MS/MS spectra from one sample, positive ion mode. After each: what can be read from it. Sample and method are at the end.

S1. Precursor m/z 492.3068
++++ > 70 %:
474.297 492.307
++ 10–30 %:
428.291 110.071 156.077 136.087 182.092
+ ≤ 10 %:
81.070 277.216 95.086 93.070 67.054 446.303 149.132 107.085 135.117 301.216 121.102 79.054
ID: Ion formula C26H42N3O6+; adduct and structure open. RT = 608 s CE 32.
Fragment ions: 67.054: C5H7+; 81.070: C6H9+; 93.070: C7H9+; 95.086: C7H11+; 110.071: C5H8N3+; 136.087: C7H10N3+; 149.132: C11H17+; 156.077: C6H10N3O2+; 182.092: C8H12N3O2+; 277.216: C18H29O2+; 428.291: C25H38N3O3+ loss of CH2O2 + H2O; 474.297: C26H40N3O5+ loss of H2O; 492.307: C26H42N3O6+ precursor

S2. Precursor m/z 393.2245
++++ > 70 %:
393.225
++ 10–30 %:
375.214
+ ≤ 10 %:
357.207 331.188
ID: Ion formula C20H34NaO6+; adduct and structure open. RT = 608 s CE 32.
Fragment ions: 331.188: C18H28NaO4+ loss of C2H6O2; 375.214: C20H32NaO5+ loss of H2O; 393.225: C20H34NaO6+ precursor
Ranked candidates for C20H34O6 [M+Na]+: 6-keto-PGF1a, CCCCCC(O)C=CC1C(O)CC(O)C1CC(=O)CCCCC(=O)O 0.36; CC1(O)CC23CC1CCC2C(C)(O)C1CC(O)C(C)(C)C1(O)C(O)C3O 0.08; grayanotoxin III, CC1(O)CC23CC(O)C4(O)C(CC(O)C4(C)C)C(C)(O)C2CCC1C3O 0.06; none of these 0.50

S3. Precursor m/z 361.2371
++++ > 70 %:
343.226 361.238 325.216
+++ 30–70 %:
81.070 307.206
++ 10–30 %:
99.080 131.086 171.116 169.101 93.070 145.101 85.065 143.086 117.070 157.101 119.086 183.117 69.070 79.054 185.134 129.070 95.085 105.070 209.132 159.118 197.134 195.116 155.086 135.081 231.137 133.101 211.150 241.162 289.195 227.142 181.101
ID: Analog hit: 3a,7k-chenodeoxy-cholic-acid | CC(CCC(=O)O)C1CCC2C3C(=O)CC4CC(O)CCC4(C)C3CCC12C | [M+H]+ | delta -30.0470 | -C2H6. So [M+H]+ of C22H32O4. Treat the relationship as a lead only. RT = 607 s CE 32.
Fragment ions: 79.054: C6H7+; 81.070: C6H9+; 93.070: C7H9+; 95.085: C7H11+; 105.070: C8H9+; 117.070: C9H9+; 119.086: C9H11+; 129.070: C10H9+; 131.086: C10H11+; 133.101: C10H13+; 135.081: C9H11O+; 143.086: C11H11+; 145.101: C11H13+; 155.086: C12H11+; 157.101: C12H13+; 159.118: C12H15+; 169.101: C13H13+ loss of C9H20O4; 171.116: C13H15+ loss of C9H18O4; 181.101: C14H13+ loss of C8H20O4; 183.117: C14H15+ loss of C8H18O4; 197.134: C15H17+ loss of C7H16O4; 289.195: C22H25+ loss of H8O4; 307.206: C22H27O+ loss of 3 H2O; 325.216: C22H29O2+ loss of 2 H2O; 343.226: C22H31O3+ loss of H2O; 361.238: C22H33O4+ precursor

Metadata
Sample origin: Homo sapiens
Instrument: Thermo Q Exactive HF-X Orbitrap
Study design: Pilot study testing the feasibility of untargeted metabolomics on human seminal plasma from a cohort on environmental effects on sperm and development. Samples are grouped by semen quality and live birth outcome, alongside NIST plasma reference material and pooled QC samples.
Sample metadata: clinical group: low semen quality; material: seminal plasma; birth outcome: Not-live birth; chromatography: Reversed phase; Acquity UPLC HSS T3 C18 (100 x 2.1mm, 1.8um)
Project: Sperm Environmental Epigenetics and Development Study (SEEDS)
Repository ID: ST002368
